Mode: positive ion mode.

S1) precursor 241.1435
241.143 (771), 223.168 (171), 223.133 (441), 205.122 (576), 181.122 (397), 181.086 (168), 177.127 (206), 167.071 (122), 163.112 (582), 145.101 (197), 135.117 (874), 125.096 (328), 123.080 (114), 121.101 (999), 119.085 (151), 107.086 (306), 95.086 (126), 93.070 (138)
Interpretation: Ion C13H21O4+, likely [M+H]+ of C13H20O4; structure open. Elutes at 499 s.
Fragment ions: 93.070 = C7H9+ | 95.086 = C7H11+ | 107.086 = C8H11+ | 119.085 = C9H11+ | 121.101 = C9H13+ | 123.080 = C8H11O+ | 125.096 = C8H13O+ | 135.117 = C10H15+ | 145.101 = C11H13+ | 163.112 = C11H15O+ | 167.071 = C9H11O3+ | 177.127 = C12H17O+ | 181.086 = C10H13O3+ | 181.122 = C11H17O2+ | 205.122 = C13H17O2+ | 223.133 = C13H19O3+ | 241.143 = C13H21O4+ (precursor)

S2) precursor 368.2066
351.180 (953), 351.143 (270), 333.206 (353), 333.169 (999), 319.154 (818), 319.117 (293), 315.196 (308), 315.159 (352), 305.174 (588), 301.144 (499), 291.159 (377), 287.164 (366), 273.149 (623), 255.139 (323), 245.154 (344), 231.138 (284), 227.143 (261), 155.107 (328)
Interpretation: Ion C19H30NO6+, likely [M+NH4]+ of C19H26O6; structure open. Elutes at 494 s.
Fragment ions: 155.107 = C9H15O2+ | 227.143 = C16H19O+ | 231.138 = C15H19O2+ | 245.154 = C16H21O2+ | 255.139 = C17H19O2+ | 273.149 = C17H21O3+ | 287.164 = C18H23O3+ | 291.159 = C17H23O4+ | 301.144 = C18H21O4+ | 305.174 = C18H25O4+ | 315.159 = C19H23O4+ | 319.154 = C18H23O5+ | 333.169 = C19H25O5+ | 351.180 = C19H27O6+

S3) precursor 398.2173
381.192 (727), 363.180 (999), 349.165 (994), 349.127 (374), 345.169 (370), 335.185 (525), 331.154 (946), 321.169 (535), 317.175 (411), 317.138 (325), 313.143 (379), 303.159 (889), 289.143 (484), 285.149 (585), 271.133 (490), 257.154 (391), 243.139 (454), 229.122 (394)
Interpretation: Ion C20H32NO7+, likely [M+NH4]+ of C20H28O7; structure open. Elutes at 502 s.
Fragment ions: 257.154 = C17H21O2+ | 271.133 = C17H19O3+ | 285.149 = C18H21O3+ | 289.143 = C17H21O4+ | 303.159 = C18H23O4+ | 313.143 = C19H21O4+ | 317.138 = C18H21O5+ | 317.175 = C19H25O4+ | 321.169 = C18H25O5+ | 331.154 = C19H23O5+ | 335.185 = C19H27O5+ | 345.169 = C20H25O5+ | 349.165 = C19H25O6+ | 363.180 = C20H27O6+

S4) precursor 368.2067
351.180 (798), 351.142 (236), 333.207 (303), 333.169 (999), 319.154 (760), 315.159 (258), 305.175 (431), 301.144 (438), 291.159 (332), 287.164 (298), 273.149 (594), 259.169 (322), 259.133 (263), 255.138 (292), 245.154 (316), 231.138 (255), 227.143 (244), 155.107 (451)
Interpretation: Ion C19H30NO6+, likely [M+NH4]+ of C19H26O6; structure open. Elutes at 500 s.
Fragment ions: 155.107 = C9H15O2+ | 227.143 = C16H19O+ | 231.138 = C15H19O2+ | 245.154 = C16H21O2+ | 255.138 = C17H19O2+ | 259.133 = C16H19O3+ | 259.169 = C17H23O2+ | 273.149 = C17H21O3+ | 287.164 = C18H23O3+ | 291.159 = C17H23O4+ | 301.144 = C18H21O4+ | 305.175 = C18H25O4+ | 315.159 = C19H23O4+ | 319.154 = C18H23O5+ | 333.169 = C19H25O5+ | 351.180 = C19H27O6+

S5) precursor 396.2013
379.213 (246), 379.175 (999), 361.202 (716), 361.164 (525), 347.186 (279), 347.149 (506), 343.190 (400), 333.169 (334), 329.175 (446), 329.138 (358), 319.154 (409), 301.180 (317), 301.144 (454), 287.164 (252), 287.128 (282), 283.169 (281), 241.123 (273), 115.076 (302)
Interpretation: Ion C20H30NO7+, likely [M+NH4]+ of C20H26O7; structure open. Elutes at 500 s.
Fragment ions: 115.076 = C6H11O2+ | 283.169 = C19H23O2+ | 287.128 = C17H19O4+ | 287.164 = C18H23O3+ | 301.144 = C18H21O4+ | 301.180 = C19H25O3+ | 319.154 = C18H23O5+ | 329.138 = C19H21O5+ | 333.169 = C19H25O5+ | 347.149 = C19H23O6+ | 361.164 = C20H25O6+ | 379.175 = C20H27O7+

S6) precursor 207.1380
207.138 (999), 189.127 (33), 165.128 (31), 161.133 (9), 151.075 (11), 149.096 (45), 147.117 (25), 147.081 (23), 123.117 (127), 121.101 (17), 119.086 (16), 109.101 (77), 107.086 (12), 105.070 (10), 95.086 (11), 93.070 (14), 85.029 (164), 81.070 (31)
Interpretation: The ion is C13H19O2+. Elutes at 498 s.
Fragment ions: 81.070 = C6H9+ | 85.029 = C4H5O2+ | 93.070 = C7H9+ | 95.086 = C7H11+ | 105.070 = C8H9+ | 107.086 = C8H11+ | 109.101 = C8H13+ | 119.086 = C9H11+ | 121.101 = C9H13+ | 123.117 = C9H15+ | 147.081 = C10H11O+ | 147.117 = C11H15+ | 149.096 = C10H13O+ | 151.075 = C9H11O2+ | 161.133 = C12H17+ | 165.128 = C11H17O+ | 189.127 = C13H17O+ | 207.138 = C13H19O2+ (precursor)

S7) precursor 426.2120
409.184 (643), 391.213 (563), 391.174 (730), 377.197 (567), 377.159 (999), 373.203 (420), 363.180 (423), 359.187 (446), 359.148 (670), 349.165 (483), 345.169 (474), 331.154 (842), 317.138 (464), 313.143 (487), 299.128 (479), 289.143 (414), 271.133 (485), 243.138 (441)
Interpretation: Ion C21H32NO8+, likely [M+NH4]+ of C21H28O8; structure open. Elutes at 497 s.
Fragment ions: 243.138 = C16H19O2+ | 289.143 = C17H21O4+ | 299.128 = C18H19O4+ | 313.143 = C19H21O4+ | 317.138 = C18H21O5+ | 331.154 = C19H23O5+ | 345.169 = C20H25O5+ | 349.165 = C19H25O6+ | 359.148 = C20H23O6+ | 363.180 = C20H27O6+ | 377.159 = C20H25O7+ | 391.174 = C21H27O7+

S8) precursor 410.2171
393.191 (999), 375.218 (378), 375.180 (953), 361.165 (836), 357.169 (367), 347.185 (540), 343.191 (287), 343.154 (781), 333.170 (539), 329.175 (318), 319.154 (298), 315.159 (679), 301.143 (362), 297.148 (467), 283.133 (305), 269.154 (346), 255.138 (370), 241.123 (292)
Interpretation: Ion C21H32NO7+, likely [M+NH4]+ of C21H28O7; structure open. Elutes at 498 s.
Fragment ions: 269.154 = C18H21O2+ | 283.133 = C18H19O3+ | 297.148 = C19H21O3+ | 301.143 = C18H21O4+ | 315.159 = C19H23O4+ | 319.154 = C18H23O5+ | 329.175 = C20H25O4+ | 333.170 = C19H25O5+ | 343.154 = C20H23O5+ | 347.185 = C20H27O5+ | 357.169 = C21H25O5+ | 361.165 = C20H25O6+ | 375.180 = C21H27O6+ | 393.191 = C21H29O7+

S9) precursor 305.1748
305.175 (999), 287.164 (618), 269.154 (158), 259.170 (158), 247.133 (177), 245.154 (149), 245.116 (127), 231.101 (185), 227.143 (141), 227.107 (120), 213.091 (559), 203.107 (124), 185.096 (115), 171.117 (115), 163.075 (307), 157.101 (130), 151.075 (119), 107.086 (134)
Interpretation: The ion is C18H25O4+. Elutes at 498 s.
Fragment ions: 107.086 = C8H11+ | 151.075 = C9H11O2+ | 157.101 = C12H13+ | 163.075 = C10H11O2+ | 171.117 = C13H15+ | 185.096 = C13H13O+ | 203.107 = C13H15O2+ | 227.107 = C15H15O2+ | 227.143 = C16H19O+ | 231.101 = C14H15O3+ | 245.116 = C15H17O3+ | 245.154 = C16H21O2+ | 247.133 = C15H19O3+ | 259.170 = C17H23O2+ | 269.154 = C18H21O2+ | 287.164 = C18H23O3+ | 305.175 = C18H25O4+ (precursor)

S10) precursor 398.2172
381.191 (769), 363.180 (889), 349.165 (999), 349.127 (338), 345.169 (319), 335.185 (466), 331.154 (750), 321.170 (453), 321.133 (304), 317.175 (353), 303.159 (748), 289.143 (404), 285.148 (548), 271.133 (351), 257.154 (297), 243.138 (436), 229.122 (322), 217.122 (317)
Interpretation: Ion C20H32NO7+, likely [M+NH4]+ of C20H28O7; structure open. Elutes at 495 s.
Fragment ions: 217.122 = C14H17O2+ | 257.154 = C17H21O2+ | 271.133 = C17H19O3+ | 285.148 = C18H21O3+ | 289.143 = C17H21O4+ | 303.159 = C18H23O4+ | 317.175 = C19H25O4+ | 321.133 = C17H21O6+ | 321.170 = C18H25O5+ | 331.154 = C19H23O5+ | 335.185 = C19H27O5+ | 345.169 = C20H25O5+ | 349.165 = C19H25O6+ | 363.180 = C20H27O6+ | 381.191 = C20H29O7+

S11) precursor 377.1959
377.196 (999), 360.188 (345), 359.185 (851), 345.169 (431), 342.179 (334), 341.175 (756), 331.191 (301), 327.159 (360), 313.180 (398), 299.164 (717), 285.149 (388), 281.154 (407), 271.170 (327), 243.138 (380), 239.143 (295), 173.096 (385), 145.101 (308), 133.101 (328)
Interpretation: The ion is C21H29O6+. Elutes at 497 s.
Fragment ions: 133.101 = C10H13+ | 145.101 = C11H13+ | 173.096 = C12H13O+ | 239.143 = C17H19O+ | 243.138 = C16H19O2+ | 271.170 = C18H23O2+ | 281.154 = C19H21O2+ | 285.149 = C18H21O3+ | 299.164 = C19H23O3+ | 313.180 = C20H25O3+ | 327.159 = C20H23O4+ | 331.191 = C20H27O4+ | 341.175 = C21H25O4+ | 345.169 = C20H25O5+ | 359.185 = C21H27O5+ | 377.196 = C21H29O6+ (precursor)

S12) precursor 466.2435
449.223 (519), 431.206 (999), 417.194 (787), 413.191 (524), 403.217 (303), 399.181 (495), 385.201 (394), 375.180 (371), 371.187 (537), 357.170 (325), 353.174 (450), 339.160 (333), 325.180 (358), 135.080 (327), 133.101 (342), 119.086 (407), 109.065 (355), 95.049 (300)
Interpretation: Ion C24H36NO8+, likely [M+NH4]+ of C24H32O8; structure open. Elutes at 493 s.
Fragment ions: 95.049 = C6H7O+ | 109.065 = C7H9O+ | 119.086 = C9H11+ | 133.101 = C10H13+ | 135.080 = C9H11O+ | 325.180 = C21H25O3+ | 339.160 = C21H23O4+ | 353.174 = C22H25O4+ | 357.170 = C21H25O5+ | 375.180 = C21H27O6+ | 385.201 = C23H29O5+ | 399.181 = C23H27O6+ | 431.206 = C24H31O7+

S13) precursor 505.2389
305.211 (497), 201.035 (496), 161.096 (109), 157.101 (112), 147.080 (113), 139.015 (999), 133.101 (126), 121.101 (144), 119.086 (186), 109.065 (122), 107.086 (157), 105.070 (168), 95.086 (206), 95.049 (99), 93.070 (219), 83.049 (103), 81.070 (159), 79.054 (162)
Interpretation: Formula C23H35ClF2N4O4 ([M+H]+), rings plus double bonds: 7. No structure assigned. Elutes at 507 s.
Fragment ions: 81.070 = C6H9+ | 83.049 = C5H7O+ | 93.070 = C7H9+ | 95.049 = C6H7O+ | 95.086 = C7H11+ | 109.065 = C7H9O+ | 119.086 = C9H11+ | 121.101 = C9H13+ | 147.080 = C10H11O+ | 157.101 = C12H13+ | 161.096 = C11H13O+

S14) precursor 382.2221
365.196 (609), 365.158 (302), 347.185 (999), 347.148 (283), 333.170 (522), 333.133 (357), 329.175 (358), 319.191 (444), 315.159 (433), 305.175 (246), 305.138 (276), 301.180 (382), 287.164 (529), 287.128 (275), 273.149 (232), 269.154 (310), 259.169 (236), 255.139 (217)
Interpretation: Ion C20H32NO6+, likely [M+NH4]+ of C20H28O6; structure open. Elutes at 506 s.
Fragment ions: 255.139 = C17H19O2+ | 259.169 = C17H23O2+ | 269.154 = C18H21O2+ | 273.149 = C17H21O3+ | 287.128 = C17H19O4+ | 287.164 = C18H23O3+ | 301.180 = C19H25O3+ | 305.138 = C17H21O5+ | 305.175 = C18H25O4+ | 315.159 = C19H23O4+ | 319.191 = C19H27O4+ | 329.175 = C20H25O4+ | 333.170 = C19H25O5+ | 347.185 = C20H27O5+ | 365.196 = C20H29O6+

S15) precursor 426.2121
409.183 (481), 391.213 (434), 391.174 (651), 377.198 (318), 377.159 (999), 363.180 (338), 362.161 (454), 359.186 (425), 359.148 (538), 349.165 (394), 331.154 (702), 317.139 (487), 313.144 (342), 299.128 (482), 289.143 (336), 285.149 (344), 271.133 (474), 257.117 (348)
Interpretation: The ion is C21H32NO8+. Elutes at 503 s.
Fragment ions: 285.149 = C18H21O3+ | 289.143 = C17H21O4+ | 299.128 = C18H19O4+ | 313.144 = C19H21O4+ | 317.139 = C18H21O5+ | 331.154 = C19H23O5+ | 349.165 = C19H25O6+ | 359.148 = C20H23O6+ | 362.161 = C19H24NO6+ | 363.180 = C20H27O6+ | 377.159 = C20H25O7+ | 391.174 = C21H27O7+

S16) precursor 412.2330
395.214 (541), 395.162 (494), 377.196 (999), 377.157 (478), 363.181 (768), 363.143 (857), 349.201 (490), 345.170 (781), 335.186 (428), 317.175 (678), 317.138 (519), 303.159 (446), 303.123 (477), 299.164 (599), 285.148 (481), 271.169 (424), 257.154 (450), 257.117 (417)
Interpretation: Ion C21H34NO7+, likely [M+NH4]+ of C21H30O7; structure open. Elutes at 504 s.
Fragment ions: 271.169 = C18H23O2+ | 285.148 = C18H21O3+ | 299.164 = C19H23O3+ | 303.159 = C18H23O4+ | 317.138 = C18H21O5+ | 317.175 = C19H25O4+ | 335.186 = C19H27O5+ | 345.170 = C20H25O5+ | 349.201 = C20H29O5+ | 363.181 = C20H27O6+ | 377.196 = C21H29O6+

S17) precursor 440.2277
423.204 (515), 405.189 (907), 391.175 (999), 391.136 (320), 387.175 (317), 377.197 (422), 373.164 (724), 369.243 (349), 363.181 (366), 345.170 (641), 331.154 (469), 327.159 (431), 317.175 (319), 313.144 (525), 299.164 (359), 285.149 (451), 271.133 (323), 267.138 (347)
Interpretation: Ion C22H34NO8+, likely [M+NH4]+ of C22H30O8; structure open. Elutes at 494 s.
Fragment ions: 299.164 = C19H23O3+ | 313.144 = C19H21O4+ | 317.175 = C19H25O4+ | 327.159 = C20H23O4+ | 331.154 = C19H23O5+ | 345.170 = C20H25O5+ | 363.181 = C20H27O6+ | 373.164 = C21H25O6+ | 377.197 = C21H29O6+ | 391.175 = C21H27O7+

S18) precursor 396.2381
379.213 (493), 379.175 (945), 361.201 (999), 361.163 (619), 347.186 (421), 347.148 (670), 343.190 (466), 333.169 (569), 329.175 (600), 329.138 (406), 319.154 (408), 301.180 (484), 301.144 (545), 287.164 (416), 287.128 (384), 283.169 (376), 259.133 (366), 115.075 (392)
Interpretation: Ion C21H34NO6+, likely [M+NH4]+ of C21H30O6; structure open. Elutes at 501 s.
Fragment ions: 115.075 = C6H11O2+ | 283.169 = C19H23O2+ | 287.164 = C18H23O3+ | 301.144 = C18H21O4+ | 301.180 = C19H25O3+ | 319.154 = C18H23O5+ | 329.175 = C20H25O4+ | 333.169 = C19H25O5+ | 343.190 = C21H27O4+ | 347.186 = C20H27O5+ | 361.201 = C21H29O5+

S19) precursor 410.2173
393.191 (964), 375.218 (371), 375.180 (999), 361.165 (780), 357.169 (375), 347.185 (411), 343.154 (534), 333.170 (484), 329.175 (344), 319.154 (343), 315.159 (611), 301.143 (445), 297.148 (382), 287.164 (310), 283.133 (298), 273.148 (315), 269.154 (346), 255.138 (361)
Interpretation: Ion C21H32NO7+, likely [M+NH4]+ of C21H28O7; structure open. Elutes at 504 s.
Fragment ions: 269.154 = C18H21O2+ | 273.148 = C17H21O3+ | 283.133 = C18H19O3+ | 287.164 = C18H23O3+ | 297.148 = C19H21O3+ | 301.143 = C18H21O4+ | 315.159 = C19H23O4+ | 319.154 = C18H23O5+ | 329.175 = C20H25O4+ | 333.170 = C19H25O5+ | 343.154 = C20H23O5+ | 347.185 = C20H27O5+ | 357.169 = C21H25O5+ | 361.165 = C20H25O6+ | 375.180 = C21H27O6+ | 393.191 = C21H29O7+

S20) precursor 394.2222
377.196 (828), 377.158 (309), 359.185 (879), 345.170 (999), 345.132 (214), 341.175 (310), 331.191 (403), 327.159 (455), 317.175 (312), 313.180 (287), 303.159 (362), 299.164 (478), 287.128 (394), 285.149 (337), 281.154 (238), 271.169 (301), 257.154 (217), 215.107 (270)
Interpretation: Ion C21H32NO6+, likely [M+NH4]+ of C21H28O6; structure open. Elutes at 504 s.
Fragment ions: 215.107 = C14H15O2+ | 257.154 = C17H21O2+ | 271.169 = C18H23O2+ | 281.154 = C19H21O2+ | 285.149 = C18H21O3+ | 299.164 = C19H23O3+ | 303.159 = C18H23O4+ | 313.180 = C20H25O3+ | 317.175 = C19H25O4+ | 327.159 = C20H23O4+ | 331.191 = C20H27O4+ | 341.175 = C21H25O4+ | 345.170 = C20H25O5+ | 359.185 = C21H27O5+ | 377.196 = C21H29O6+

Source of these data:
Source given for the study: Ocean Environmental Samples
MS platform: Q Exactive
Study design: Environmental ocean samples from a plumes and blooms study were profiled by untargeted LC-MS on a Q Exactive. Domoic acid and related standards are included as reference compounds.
Method: Q Exactive LC-MS
Title: 220420 PlumesBlooms EnvMetabOrbi
Repository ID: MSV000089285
